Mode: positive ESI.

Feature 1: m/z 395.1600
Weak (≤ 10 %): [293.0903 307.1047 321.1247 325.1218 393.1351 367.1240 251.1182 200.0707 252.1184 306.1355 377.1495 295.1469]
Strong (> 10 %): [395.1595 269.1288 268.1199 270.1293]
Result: No annotation. Retention 3.5 min.

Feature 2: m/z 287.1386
Weak (≤ 10 %): [193.0760 [C13H9N2+] 195.0916 [C13H11N2+] 287.1392 [precursor] 223.1226 [C15H15N2+] 219.0920 [C15H11N2+] 221.1070 [C15H13N2+] 210.1107 183.0900 252.1209]
Strong (> 10 %): [269.1288 [C16H17N2O2+] 209.1069 [C14H13N2+] 208.0993 [C14H12N2+•] 251.1179 [C16H15N2O+] 182.0838 [C12H10N2+•] 233.1076 [C16H13N2+] 270.1322 207.0915 [C14H11N2+] 206.0840 [C14H10N2+•]]
Result: C16H19N2O3+; most likely C16H18N2O3 as [M+H]+. No structure assigned. Retention 3.2 min.
Chance of each structure for C16H18N2O3 [M+H]+: 5-(9H-pyrido[3,4-b]indol-1-yl)pentane-1,2,5-triol, OCC(O)CCC(O)c1nccc2c1[nH]c1ccccc12 (in silico) 0.07; CC(C(O)CO)C(O)c1nccc2c1[nH]c1ccccc12 (in silico) 0.05; OCC(O)C(O)CCc1nccc2c1[nH]c1ccccc12 (in silico) 0.03; something else 0.85

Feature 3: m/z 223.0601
Weak (≤ 10 %): [107.0498 [C7H7O+] 162.0556 106.0656 91.0546 [C7H7+] 103.0549 [C8H7+] 177.0539 164.0685 95.0486 [C6H7O+] 206.0557 136.0779]
Strong (> 10 %): [205.0502 [C11H9O4+] 121.0284 [C7H5O2+] 135.0438 [C8H7O2+] 121.0653 [C8H9O+] 105.0449 149.0595 [C9H9O2+] 94.0660 134.0585]
Result: C11H11O5+; most likely C11H10O5 as [M+H]+. No structure assigned. Retention 3.6 min.

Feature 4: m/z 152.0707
Weak (≤ 10 %): [116.0507 112.0389 [C5H6NO2+] 95.0484 [C6H7O+] 89.0401 122.0625 109.0521 104.0490 [C7H6N+] 107.0707 108.0427]
Strong (> 10 %): [134.0595 [C8H8NO+] 133.0523 [C8H7NO+•] 106.0652 [C7H8N+] 96.0444 [C5H6NO+] 117.0571 [C8H7N+•] 79.0543 [C6H7+] 105.0436 135.0635 152.0697 [precursor]]
Result: C8H10NO2+; most likely C8H9NO2 as [M+H]+. No structure assigned. Retention 3.3 min.
Chance of each structure for C8H9NO2 [M+H]+: 2-(3-hydroxyprop-1-enyl)pyridin-3-ol, OCC=Cc1ncccc1O 0.08; 1-(3-hydroxy-2-pyridinyl)propan-1-one, CCC(=O)c1ncccc1O 0.04; 6-(3-hydroxyprop-1-enyl)pyridin-3-ol, OCC=Cc1ccc(O)cn1 0.04; something else 0.84

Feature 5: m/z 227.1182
Weak (≤ 10 %): [168.0690 182.0845 167.0620 154.0650 169.0736 134.0612 193.0780 115.0533 227.1208 [precursor] 211.1153 194.0859 170.0826 207.0923]
Strong (> 10 %): [209.1074 [C14H13N2+] 210.1111 181.0764 [C12H9N2+]]
Result: Ion formula C14H15N2O+; adduct and structure open. Retention 3.8 min.

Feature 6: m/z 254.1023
Weak (≤ 10 %): [160.0768 [C10H10NO+] 162.0541 123.0646 188.0694 252.1244 162.0901 218.0850 190.0902 175.0637]
Strong (> 10 %): [254.1030 [precursor] 122.0600 [C7H8NO+] 164.0710 [C9H10NO2+] 146.0595 [C9H8NO+] 136.0642 195.1129 134.0598 [C8H8NO+] 252.0835 176.0707 [C10H10NO2+]]
Result: Ion formula C12H16NO5+; adduct and structure open. Retention 0.5 min.
Chance of each structure: O=C(CNc1ccc(O)cc1)C(O)C(O)C(O)CO as [M+H-H2O]+ (in silico) 0.05; O=Cc1ccc2n1CC1(CC(O)C(CO)O1)OC2 as [M+H]+ 0.05; something else 0.90

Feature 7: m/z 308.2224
Weak (≤ 10 %): [122.0602 [C7H8NO+] 136.0758 [C8H10NO+] 192.1382 [C12H18NO+] 178.1232 263.2207 292.2184 123.0673 206.1545 180.1358 137.0812 263.0826 193.1443]
Strong (> 10 %): [308.2223 [precursor] 290.2115 [C18H28NO2+] 262.2164 [C17H28NO+] 291.2151 179.1297 [C11H17NO+•]]
Result: C18H30NO3+; most likely C18H29NO3 as [M+H]+. No structure assigned. Retention 4.5 min.

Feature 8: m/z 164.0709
Weak (≤ 10 %): [91.0545 [C7H7+] 147.0659 135.0682 [C8H9NO+•] 118.0647 [C8H8N+] 79.0557 127.0275 135.0459 162.0571 117.0575 [C8H7N+•]]
Strong (> 10 %): [164.0708 [precursor] 95.0366 [C5H5NO+•] 149.0468 [C8H7NO2+•] 120.0441 [C7H6NO+] 136.0766 [C8H10NO+] 134.0595 [C8H8NO+] 121.0525 [C7H7NO+•] 146.0592 122.0611 [C7H8NO+]]
Result: C9H10NO2+; most likely C9H9NO2 as [M+H]+. No structure assigned. Retention 2.9 min.

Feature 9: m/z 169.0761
Weak (≤ 10 %): [142.0647 [C10H8N+] 116.0562 141.0577 140.0502 143.0692 94.0677]
Strong (> 10 %): [169.0761 [precursor] 115.0542 [C9H7+]]
Result: Ion formula C11H9N2+; adduct and structure open. Retention 3.2 min.

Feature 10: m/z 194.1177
Weak (≤ 10 %): [112.0390 [C5H6NO2+] 95.0367]
Strong (> 10 %): [134.0597 [C8H8NO+] 133.0524 [C8H7NO+•] 146.0600 [C9H8NO+] 160.0752 [C10H10NO+] 147.0684 [C9H9NO+•] 176.1075 [C11H14NO+] 108.0450 [C6H6NO+] 161.0834 [C10H11NO+•] 194.1170 [precursor] 120.0444 [C7H6NO+] 122.0601 [C7H8NO+] 96.0452 [C5H6NO+] 135.0455 138.0544 [C7H8NO2+] 106.0653 [C7H8N+] 148.0742]
Result: C11H16NO2+; most likely C11H15NO2 as [M+H]+. No structure assigned. Retention 5.2 min.

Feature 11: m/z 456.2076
Weak (≤ 10 %): [144.1036 259.1372 161.0679 85.0285 [C4H5O2+] 248.1483 [C11H22NO5+] 86.0964 [C5H12N+] 392.1939 [C17H30NO9+] 88.0389 [C3H6NO2+] 231.1425]
Strong (> 10 %): [276.1445 [C12H22NO6+] 230.1393 [C11H20NO4+] 258.1341 [C12H20NO5+] 210.1122 [C11H16NO3+] 132.1029 [C6H14NO2+] 277.1479 212.1283 [C11H18NO3+] 438.1996 [C18H32NO11+] 127.0390 [C6H7O3+]]
Result: C18H34NO12+; most likely C18H33NO12 as [M+H]+. No structure assigned. Retention 0.4 min.
Chance of each structure for C18H33NO12 [M+H]+: CC(C)CC(NCC1(O)OCC(O)C(OC2OC(CO)C(O)C(O)C2O)C1O)C(=O)O 0.23; CC(C)CC(NCC1(O)OC(CO)C(OC2OC(CO)C(O)C(O)C2O)C1O)C(=O)O 0.13; something else 0.64

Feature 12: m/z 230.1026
Weak (≤ 10 %): [138.0915 [C8H12NO+] 96.0430 194.0815 [C10H12NO3+] 108.0453 [C6H6NO+] 143.0904 122.0606 [C7H8NO+] 212.0904 147.0896]
Strong (> 10 %): [142.0865 [C7H12NO2+] 230.1022 [precursor] 70.0658 [C4H8N+] 124.0745 97.0288 [C5H5O2+] 114.0546 [C5H8NO2+] 140.0711 [C7H10NO2+] 98.0617 81.0345 [C5H5O+] 152.0705 [C8H10NO2+]]
Result: Ion formula C10H16NO5+; adduct and structure open. Retention 0.5 min.

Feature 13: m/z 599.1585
Weak (≤ 10 %): [150.0241 291.0952 312.0397]
Strong (> 10 %): [311.0735 [C12H16NaO8+] 149.0212 [C6H6NaO3+] 185.0425 [C6H10NaO5+] 312.0756 313.0867 [C21H13O3+]]
Result: Ion formula C24H32NaO16+; adduct and structure open. Retention 1.0 min.

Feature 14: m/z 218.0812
Weak (≤ 10 %): [104.0505 [C7H6N+] 145.0832 160.0733]
Strong (> 10 %): [144.0803 [C10H10N+] 143.0727 [C10H9N+•] 172.0755 [C11H10NO+] 95.0495 [C6H7O+] 171.0686 [C11H9NO+•] 154.0653 [C11H8N+] 170.0592 200.0708 [C12H10NO2+] 142.0654 [C10H8N+] 117.0692 [C9H9+] 115.0543 [C9H7+] 130.0646 [C9H8N+] 146.0611 [C9H8NO+] 155.0650 157.0527 [C10H7NO+•]]
Result: C12H12NO3+; most likely C12H11NO3 as [M+H]+. No structure assigned. Retention 3.5 min.

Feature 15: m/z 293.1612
Weak (≤ 10 %): [275.1508 293.1599 [precursor] 112.0874 216.1034 147.1258 259.1105 91.0536 [C7H7+] 204.1016 129.1132 130.0984 [C5H12N3O+] 213.0975 255.1233 234.1081 177.0061 233.1325]
Strong (> 10 %): [147.0439 [C9H7O2+] 119.0487 [C8H7O+] 148.0483]
Result: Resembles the [M+H]+ spectrum of Coumaroyl agmatine (NC(N)=NCCCCNC(=O)C=Cc1ccc(O)cc1, m/z 277.1659); the precursor differs by +O. (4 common, 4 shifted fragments) Formula C14H20N4O3, [M+H]+. Reads as an extra oxygen (hydroxylated or oxidized form). The formula is firmer than the structure. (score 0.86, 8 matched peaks). Retention 2.9 min.

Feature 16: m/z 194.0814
Weak (≤ 10 %): [176.0716 [C10H10NO2+] 91.0536 [C7H7+]]
Strong (> 10 %): [98.0604 [C5H8NO+] 136.0755 [C8H10NO+] 135.0446 [C8H7O2+] 70.0658 [C4H8N+] 166.0866 [C9H12NO2+] 107.0504 80.0493 [C5H6N+] 118.0655 [C8H8N+] 148.0751 [C9H10NO+] 81.0337 [C5H5O+] 120.0802 [C8H10N+] 108.0451 [C6H6NO+] 69.0346 117.0343 [C8H5O+] 149.0605 [C9H9O2+] 87.0429]
Result: Ion formula C10H12NO3+; adduct and structure open. Retention 3.1 min.

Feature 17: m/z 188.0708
Strong (> 10 %): [95.0492 [C6H7O+] 130.0650 [C9H8N+] 117.0572 [C8H7N+•] 115.0545 [C9H7+] 159.0676 [C10H9NO+•] 142.0639 131.0710 118.0633 141.0573 [C10H7N+•] 146.0603 [C9H8NO+] 160.0775 132.0802 [C9H10N+] 158.0625 170.0599 [C11H8NO+] 94.0284 [C5H4NO+] 105.0709 [C8H9+] 143.0706 91.0527]
Result: Ion formula C11H10NO2+; adduct and structure open. Retention 4.0 min.

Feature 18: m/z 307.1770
Weak (≤ 10 %): [307.1766 [precursor] 117.0337 [C8H5O+] 149.0600 [C9H9O2+] 146.0318 248.1289 [C14H18NO3+] 114.1032 [C5H12N3+] 131.1296 [C5H15N4+] 251.0915 247.1443 [C14H19N2O2+] 290.1494 [C15H20N3O3+] 179.0606]
Strong (> 10 %): [177.0548 [C10H9O3+ feruloyl acylium] 145.0285 [C9H5O2+] 178.0580]
Result: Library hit: Feruloyl agmatine; C15H22N4O3; [M+H]+; O(C)c1cc(C=CC(=O)NCCCCN=C(N)N)ccc1O. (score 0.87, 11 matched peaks). Retention 3.2 min.

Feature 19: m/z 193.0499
Weak (≤ 10 %): [166.0592 135.0439 [C8H7O2+] 109.0643 [C7H9O+] 107.0497 [C7H7O+] 106.0654 79.0538 [C6H7+] 69.0349 91.0555 146.0592 138.0626 164.0475 105.0444 134.0599 191.1553 147.0660]
Strong (> 10 %): [165.0546 [C9H9O3+] 193.0495 [precursor] 137.0596 [C8H9O2+]]
Result: Ion formula C10H9O4+; adduct and structure open. Retention 3.2 min.
Chance of each structure for C10H8O4 [M+H]+: CC1=C(O)c2occ(C)c2C(=O)C1=O (in silico) 0.10; something else 0.90

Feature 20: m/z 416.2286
Weak (≤ 10 %): [159.0665 162.0796 228.1224 [C11H18NO4+] 115.0391 [C5H7O3+] 84.0824 109.0286 [C6H5O2+] 289.0811 99.0458 101.0232 173.1294 127.0398 136.0731]
Strong (> 10 %): [202.1075 [C9H16NO4+] 123.1161 [C9H15+] 145.0505 [C6H9O4+] 216.1239 [C10H18NO4+] 416.2264 [precursor] 203.1095]
Result: C20H34NO8+; most likely C20H33NO8 as [M+H]+. No structure assigned. Retention 3.5 min.
Chance of each structure for C20H33NO8 [M+H]+: COC(=O)CCC(=O)OC1CC(C)(C)N(CCOC(=O)CCC(=O)O)C(C)(C)C1 (in silico) 0.21; something else 0.79

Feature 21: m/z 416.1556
Weak (≤ 10 %): [134.0594 [C8H8NO+] 162.0898]
Strong (> 10 %): [206.0808 [C11H12NO3+] 188.0701 [C11H10NO2+] 218.0811 [C12H12NO3+] 190.0870 [C11H12NO2+] 81.0342 [C5H5O+] 236.0912 [C12H14NO4+] 164.0704 [C9H10NO2+] 254.1015 [C12H16NO5+] 172.0749 200.0704 [C12H10NO2+] 160.0763 [C10H10NO+] 138.0537 108.0448 [C6H6NO+] 162.0543 [C9H8NO2+] 208.0982 [C11H14NO3+] 207.0849]
Result: C18H26NO10+; most likely C18H25NO10 as [M+H]+. No structure assigned. Retention 3.1 min.

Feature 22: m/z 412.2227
Weak (≤ 10 %): [178.0586 397.1983 249.1335 166.1070 136.0771 351.1349 163.0866 [C9H11N2O+] 368.1958 162.0571 144.0812 170.0619 130.0641 184.0751]
Strong (> 10 %): [412.2239 [precursor] 177.0546 [C10H9O3+] 248.1290 [C14H18NO3+] 165.1024 [C9H13N2O+] 145.0283 [C9H5O2+]]
Result: Ion formula C23H30N3O4+; adduct and structure open. Retention 3.6 min.

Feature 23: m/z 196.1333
Weak (≤ 10 %): [178.1221 [C11H16NO+] 107.0489 [C7H7O+] 135.0444 134.0616 135.0663 136.0761 108.0443 80.0500 109.0528 95.0685 145.0875 160.1100 196.1328 [precursor] 136.0475 144.0812]
Strong (> 10 %): [122.0599 [C7H8NO+] 94.0653 [C6H8N+] 123.0646]
Result: Ion formula C11H18NO2+; adduct and structure open. Retention 3.3 min.

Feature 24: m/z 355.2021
Weak (≤ 10 %): [268.1321 [C17H18NO2+] 222.1278 [C16H16N+] 164.0708 [C9H10NO2+] 166.0853 250.1235 [C17H16NO+] 254.1169 [C16H16NO2+] 128.0490 [C9H6N+] 130.0658 208.1122]
Strong (> 10 %): [146.0602 [C9H8NO+] 355.2021 [precursor] 120.0809 [C8H10N+] 103.0546 [C8H7+] 192.0659 [C10H10NO3+] 105.0701 [C8H9+] 147.0633 192.1034 131.0497 [C9H7O+]]
Result: Ion formula C21H27N2O3+; adduct and structure open. Retention 3.8 min.

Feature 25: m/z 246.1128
Weak (≤ 10 %): [228.1011 [C14H14NO2+] 93.0700 [C7H9+] 105.0435 107.0491 [C7H7O+] 95.0478 133.0630 105.0697 [C8H9+] 185.0816 229.0759 244.0969 91.0527 162.0915 [C10H12NO+] 198.0946 155.0866]
Strong (> 10 %): [121.0655 [C8H9O+] 103.0560 200.1077 [C13H14NO+] 122.0679]
Result: Ion formula C14H16NO3+; adduct and structure open. Retention 4.1 min.

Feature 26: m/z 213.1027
Weak (≤ 10 %): [138.1275 167.0613 [C11H7N2+] 154.0737 98.0596 [C5H8NO+] 114.0923 140.0493 70.0662 185.0710 137.0600 115.0525 213.1019 [precursor] 155.1543 183.1495 72.0479 168.0796]
Strong (> 10 %): [195.0915 [C13H11N2+] 196.0939 211.1439]
Result: C13H13N2O+; most likely C13H12N2O as [M+H]+. No structure assigned. Retention 3.6 min.
Chance of each structure for C13H12N2O [M+H]+: Cordysinin C, CC(O)c1nccc2c1[nH]c1ccccc12 0.24; 2-(9H-beta-Carbolin-1-yl)ethanol, OCCc1nccc2c1[nH]c1ccccc12 0.17; 2-(1H-perimidin-2-yl)ethanol, OCCC1=Nc2cccc3cccc(c23)N1 0.06; 1-(1H-perimidin-2-yl)ethanol, CC(O)C1=Nc2cccc3cccc(c23)N1 0.05; something else 0.48

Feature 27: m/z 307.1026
Weak (≤ 10 %): [111.0441 [C6H7O2+] 103.0401 109.0277 [C6H5O2+] 305.1525 128.0449 166.0957 81.0339 [C5H5O+] 219.1167 262.1103 146.0538 201.0055 69.0358 71.0507]
Strong (> 10 %): [127.0390 [C6H7O3+] 145.0491 [C6H9O4+] 85.0283 [C4H5O2+] 99.0441 [C5H7O2+] 97.0294 [C5H5O2+]]
Result: Ion formula C12H19O9+; adduct and structure open. Retention 0.5 min.

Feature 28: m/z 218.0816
Strong (> 10 %): [172.0756 [C11H10NO+] 200.0698 [C12H10NO2+] 218.0811 [precursor] 136.0396 [C7H6NO2+] 144.0810 [C10H10N+] 146.0602 [C9H8NO+] 189.0786 [C11H11NO2+•] 143.0725 [C10H9N+•] 176.0684 157.0526 [C10H7NO+•] 173.0788 158.0600 [C10H8NO+] 133.0536 170.0594 [C11H8NO+] 185.0473 [C11H7NO2+•] 132.0434 154.0669 117.0677]
Result: Ion formula C12H12NO3+; adduct and structure open. Retention 4.1 min.

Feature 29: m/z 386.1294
Weak (≤ 10 %): [156.0116 [C6H6NO2S+] 125.0583 232.1281 320.1553 92.0488 [C6H6N+]]
Strong (> 10 %): [229.1082 [C12H13N4O+] 386.1284 [precursor] 231.1244 [C12H15N4O+] 230.1148 202.0977 [C11H12N3O+] 293.0691 [C12H13N4O3S+] 108.0447 [C6H6NO+] 215.0942 106.0662 [C7H8N+]]
Result: C18H20N5O3S+; most likely C18H19N5O3S as [M+H]+. No structure assigned. Retention 5.7 min.
Chance of each structure for C18H19N5O3S [M+H]+: Nc1ccc(S(=O)(=O)Nc2nc3ccccc3nc2N2CCOCC2)cc1 0.11; something else 0.89

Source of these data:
Source given for the study: food metagenome
MS platform: maXis
Study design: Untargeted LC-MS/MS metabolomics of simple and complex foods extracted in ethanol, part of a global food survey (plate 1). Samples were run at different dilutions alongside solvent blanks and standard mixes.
Preparation in this study: Foods extracted in ethanol; C18 reversed-phase UHPLC on a Bruker maXis Impact, positive polarity LC-MS/MS.
Sample metadata: material: food; dose: 25x dilution; method: C18 RP-UHPLC, positive mode, maXis Impact; extract: ethanol
Data set: FOOD Project - Plate 1
Keywords: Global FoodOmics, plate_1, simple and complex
